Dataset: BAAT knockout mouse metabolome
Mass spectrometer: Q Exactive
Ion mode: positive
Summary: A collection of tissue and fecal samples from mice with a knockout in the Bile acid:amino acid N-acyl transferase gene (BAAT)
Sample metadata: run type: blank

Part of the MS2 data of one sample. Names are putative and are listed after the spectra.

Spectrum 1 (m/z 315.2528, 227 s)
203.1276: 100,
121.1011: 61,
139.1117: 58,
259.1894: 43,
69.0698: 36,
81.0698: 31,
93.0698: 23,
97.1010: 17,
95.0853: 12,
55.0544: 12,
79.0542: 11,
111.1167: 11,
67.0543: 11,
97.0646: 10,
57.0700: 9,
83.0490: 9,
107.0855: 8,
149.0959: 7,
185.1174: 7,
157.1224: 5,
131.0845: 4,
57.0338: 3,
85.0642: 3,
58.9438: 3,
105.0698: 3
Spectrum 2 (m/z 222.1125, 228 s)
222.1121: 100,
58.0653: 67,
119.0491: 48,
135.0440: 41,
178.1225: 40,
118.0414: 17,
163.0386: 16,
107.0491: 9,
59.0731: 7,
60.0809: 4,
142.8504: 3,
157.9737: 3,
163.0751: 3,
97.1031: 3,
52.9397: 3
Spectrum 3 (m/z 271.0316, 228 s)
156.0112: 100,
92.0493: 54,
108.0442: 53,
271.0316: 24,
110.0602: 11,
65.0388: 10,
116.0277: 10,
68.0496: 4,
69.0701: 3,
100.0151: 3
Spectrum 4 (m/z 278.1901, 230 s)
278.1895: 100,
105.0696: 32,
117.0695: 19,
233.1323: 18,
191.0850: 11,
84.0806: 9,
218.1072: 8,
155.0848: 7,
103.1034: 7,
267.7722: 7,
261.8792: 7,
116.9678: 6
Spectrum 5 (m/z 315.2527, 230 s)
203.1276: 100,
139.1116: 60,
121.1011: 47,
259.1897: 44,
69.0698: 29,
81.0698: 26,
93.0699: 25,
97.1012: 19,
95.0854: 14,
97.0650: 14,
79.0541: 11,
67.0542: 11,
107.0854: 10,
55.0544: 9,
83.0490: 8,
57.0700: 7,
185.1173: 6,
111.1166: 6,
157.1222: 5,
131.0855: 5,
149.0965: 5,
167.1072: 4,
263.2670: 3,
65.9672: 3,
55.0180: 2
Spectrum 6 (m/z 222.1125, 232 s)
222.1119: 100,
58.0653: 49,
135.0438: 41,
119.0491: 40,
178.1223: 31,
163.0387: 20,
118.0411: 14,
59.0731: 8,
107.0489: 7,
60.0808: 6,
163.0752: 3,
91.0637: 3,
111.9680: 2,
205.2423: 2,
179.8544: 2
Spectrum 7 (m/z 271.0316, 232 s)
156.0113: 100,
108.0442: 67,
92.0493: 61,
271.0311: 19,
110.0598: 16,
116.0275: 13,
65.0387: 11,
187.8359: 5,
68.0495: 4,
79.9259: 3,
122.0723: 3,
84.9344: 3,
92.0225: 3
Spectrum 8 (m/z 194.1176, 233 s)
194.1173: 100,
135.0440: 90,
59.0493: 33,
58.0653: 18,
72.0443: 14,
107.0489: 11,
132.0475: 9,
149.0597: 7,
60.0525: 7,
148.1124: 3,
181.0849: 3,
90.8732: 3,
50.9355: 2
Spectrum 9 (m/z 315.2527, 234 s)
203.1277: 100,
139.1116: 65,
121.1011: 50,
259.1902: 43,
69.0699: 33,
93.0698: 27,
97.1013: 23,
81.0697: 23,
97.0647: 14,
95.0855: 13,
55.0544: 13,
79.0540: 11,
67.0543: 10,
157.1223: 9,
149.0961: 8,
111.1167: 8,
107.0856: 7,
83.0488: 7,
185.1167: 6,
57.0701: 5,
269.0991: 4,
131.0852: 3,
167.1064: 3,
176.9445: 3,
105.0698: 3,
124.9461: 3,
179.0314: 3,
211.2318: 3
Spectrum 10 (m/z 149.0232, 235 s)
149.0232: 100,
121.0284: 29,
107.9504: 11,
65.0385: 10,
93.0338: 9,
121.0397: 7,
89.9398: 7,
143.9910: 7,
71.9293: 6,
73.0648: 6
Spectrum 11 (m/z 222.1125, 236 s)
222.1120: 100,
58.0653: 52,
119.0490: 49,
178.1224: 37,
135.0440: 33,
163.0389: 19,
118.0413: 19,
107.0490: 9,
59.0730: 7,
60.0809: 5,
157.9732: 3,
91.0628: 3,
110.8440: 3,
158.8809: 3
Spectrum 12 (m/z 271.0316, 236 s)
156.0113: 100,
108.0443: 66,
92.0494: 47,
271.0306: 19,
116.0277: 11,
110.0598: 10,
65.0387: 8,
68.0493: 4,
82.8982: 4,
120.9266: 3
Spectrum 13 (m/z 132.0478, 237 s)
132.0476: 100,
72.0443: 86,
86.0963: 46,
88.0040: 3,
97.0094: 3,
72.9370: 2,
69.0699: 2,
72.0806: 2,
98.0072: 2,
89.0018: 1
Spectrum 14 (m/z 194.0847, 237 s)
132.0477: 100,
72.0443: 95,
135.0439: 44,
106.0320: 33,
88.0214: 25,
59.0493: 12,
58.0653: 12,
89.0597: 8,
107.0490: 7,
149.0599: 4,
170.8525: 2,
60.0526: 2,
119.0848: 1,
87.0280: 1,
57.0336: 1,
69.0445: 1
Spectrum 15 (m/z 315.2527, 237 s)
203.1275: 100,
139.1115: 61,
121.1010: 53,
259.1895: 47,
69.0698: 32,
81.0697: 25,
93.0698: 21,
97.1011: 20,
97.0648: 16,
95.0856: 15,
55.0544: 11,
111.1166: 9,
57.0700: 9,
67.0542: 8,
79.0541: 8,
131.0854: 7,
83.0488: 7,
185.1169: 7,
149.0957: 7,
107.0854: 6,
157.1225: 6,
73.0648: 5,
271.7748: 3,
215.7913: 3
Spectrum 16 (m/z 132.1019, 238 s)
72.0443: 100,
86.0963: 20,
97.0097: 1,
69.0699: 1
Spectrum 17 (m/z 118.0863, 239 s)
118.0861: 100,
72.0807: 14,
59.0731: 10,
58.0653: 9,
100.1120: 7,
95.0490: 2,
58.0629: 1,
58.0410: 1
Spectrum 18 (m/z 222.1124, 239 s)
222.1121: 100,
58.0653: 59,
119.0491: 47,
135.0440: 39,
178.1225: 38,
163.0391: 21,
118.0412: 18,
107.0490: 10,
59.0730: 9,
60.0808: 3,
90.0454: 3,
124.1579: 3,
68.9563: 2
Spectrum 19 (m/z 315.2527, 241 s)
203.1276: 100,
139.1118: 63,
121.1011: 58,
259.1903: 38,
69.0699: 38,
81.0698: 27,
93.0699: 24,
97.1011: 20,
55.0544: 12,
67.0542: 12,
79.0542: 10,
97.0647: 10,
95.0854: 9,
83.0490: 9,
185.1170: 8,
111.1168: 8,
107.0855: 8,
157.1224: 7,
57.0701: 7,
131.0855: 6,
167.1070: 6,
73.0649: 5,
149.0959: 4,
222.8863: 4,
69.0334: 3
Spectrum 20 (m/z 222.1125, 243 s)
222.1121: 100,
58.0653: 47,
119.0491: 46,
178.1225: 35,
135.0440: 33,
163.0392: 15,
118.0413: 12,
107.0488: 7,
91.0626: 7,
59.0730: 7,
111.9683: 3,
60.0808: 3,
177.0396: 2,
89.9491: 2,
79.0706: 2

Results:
1 (315.2528): Main product ions: 259.1894 C14H27O4+, 203.1276 C10H19O4+, 139.1117 C9H15O+, 121.1011 C9H13+. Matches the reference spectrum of Dibutyl sebacate. Formula C18H34O4, ion [M+H]+, structure C(CCCCCC(=O)OCCCC)CCC(=O)OCCCC.
2 (222.1125): The ion is C12H16NO3+.
3 (271.0316): Peaks explained: 156.0112 C6H6NO2S+, 108.0442 C6H6NO+, 92.0493 C6H6N+. [M+H]+, C9H10N4O2S2, c1cc(N)ccc1S(=O)(=O)Nc1nnc(C)s1, sulfamethizole [level 2]
4 (278.1901): Peaks explained: 233.1323 C18H17+, 117.0695 C9H9+, 105.0696 C8H9+. The ion is C20H24N+.
5 (315.2527): C18H34O4, seen as [M+H]+. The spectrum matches Dibutyl sebacate, C(CCCCC(=O)OCCCC)CCCC(=O)OCCCC (MSI level 2).
6 (222.1125): The ion is C12H16NO3+.
7 (271.0316): Level 2: sulfamethizole | C9H10N4O2S2 | [M+H]+ | Cc1nnc(NS(=O)(=O)c2ccc(N)cc2)s1
8 (194.1176): Main product ions: 135.0440 C8H7O2+, 59.0493 C3H7O+, 58.0653 C3H8N+. The ion is C11H16NO2+.
Candidates for C11H16NO2 [M]+, with the chance of each: (4-carboxyphenyl)methyl-trimethylazanium, C[N+](C)(C)Cc1ccc(C(=O)O)cc1 (0.33); other (0.67)
9 (315.2527): [M+H]+, C18H34O4, CCCCOC(=O)CCCCCCCCC(=O)OCCCC, Dibutyl sebacate [level 2]
10 (149.0232): Main product ions: 121.0284 C7H5O2+, 93.0338 C6H5O+, 65.0385 C5H5+. The ion is C8H5O3+.
11 (222.1125): The ion is C12H16NO3+.
12 (271.0316): Main product ions: 156.0113 C6H6NO2S+, 108.0443 C6H6NO+. Putatively sulfamethizole (C9H10N4O2S2, [M+H]+): Cc1nnc(NS(=O)(=O)c2ccc(N)cc2)s1
13 (132.0478): The ion is C5H10NOS+. May be an in-source fragment.
14 (194.0847): C7H16NO3S+; most likely C7H15NO3S as [M+H]+. No structure assigned.
Candidates for C7H15NO3S [M+H]+, with the chance of each: CN(C)C(=S)OCCOCCO (in silico) (0.10); CC(OCCO)SC(=O)N(C)C (in silico) (0.03); other (0.87)
15 (315.2527): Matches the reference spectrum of Dibutyl sebacate. Formula C18H34O4, ion [M+H]+, structure CCCCOC(=O)CCCCCCCCC(=O)OCCCC.
16 (132.1019): C6H14NO2+; most likely C6H13NO2 as [M+H]+. No structure assigned.
17 (118.0863): Assigned ions: 72.0807 C4H10N+, 58.0653 C3H8N+. The ion is C5H12NO2+.
18 (222.1124): The ion is C12H16NO3+.
19 (315.2527): Losses: C4H8 (butene) to 259.1903. Putatively Dibutyl sebacate (C18H34O4, [M+H]+): CCCCOC(=O)CCCCCCCCC(=O)OCCCC
20 (222.1125): The ion is C12H16NO3+.
